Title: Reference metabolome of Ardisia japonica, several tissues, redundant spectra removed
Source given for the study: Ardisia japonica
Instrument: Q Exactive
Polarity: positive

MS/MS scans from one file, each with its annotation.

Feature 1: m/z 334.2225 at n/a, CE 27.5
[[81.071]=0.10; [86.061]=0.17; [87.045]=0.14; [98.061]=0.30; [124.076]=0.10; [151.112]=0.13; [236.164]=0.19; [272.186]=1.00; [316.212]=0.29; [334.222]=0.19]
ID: Main product ions: 316.212 C16H30NO5+, 272.186 C14H26NO4+, 236.164 C14H22NO2+, 98.061 C5H8NO+, 87.045 C4H7O2+, 86.061 C4H8NO+. Ion C16H32NO6+, likely [M+H]+ of C16H31NO6; structure open.

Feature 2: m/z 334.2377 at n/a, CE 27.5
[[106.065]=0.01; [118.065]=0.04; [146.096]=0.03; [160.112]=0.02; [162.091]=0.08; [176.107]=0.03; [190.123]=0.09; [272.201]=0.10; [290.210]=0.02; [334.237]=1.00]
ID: Fragments: 272.201 C18H26NO+, 190.123 C12H16NO+, 176.107 C11H14NO+, 162.091 C10H12NO+, 146.096 C10H12N+, 118.065 C8H8N+. Ion C20H32NO3+, likely [M+H]+ of C20H31NO3; structure open.

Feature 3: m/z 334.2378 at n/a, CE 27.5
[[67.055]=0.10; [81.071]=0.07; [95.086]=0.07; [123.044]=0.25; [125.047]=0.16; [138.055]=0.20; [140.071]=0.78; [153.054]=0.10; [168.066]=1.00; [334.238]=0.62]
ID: Assigned ions: 168.066 C8H10NO3+, 140.071 C7H10NO2+. Tentative composition C20H32NO3+.

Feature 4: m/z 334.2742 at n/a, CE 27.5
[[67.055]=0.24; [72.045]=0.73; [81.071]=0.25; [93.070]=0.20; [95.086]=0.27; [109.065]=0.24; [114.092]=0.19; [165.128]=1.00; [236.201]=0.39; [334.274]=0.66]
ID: Fragments: 236.201 C15H26NO+, 165.128 C11H17O+, 95.086 C7H11+, 81.071 C6H9+, 72.045 C3H6NO+, 67.055 C5H7+. Ion formula C21H36NO2+; adduct and structure open.

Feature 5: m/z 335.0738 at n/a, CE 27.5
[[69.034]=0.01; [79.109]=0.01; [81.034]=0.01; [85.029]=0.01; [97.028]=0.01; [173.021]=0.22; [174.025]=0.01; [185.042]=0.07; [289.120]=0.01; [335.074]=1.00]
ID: Assigned ions: 185.042 C6H10NaO5+, 173.021 C8H6NaO3+, 85.029 C4H5O2+, 69.034 C4H5O+. Ion C14H16NaO8+, likely [M+Na]+ of C14H16O8; structure open.
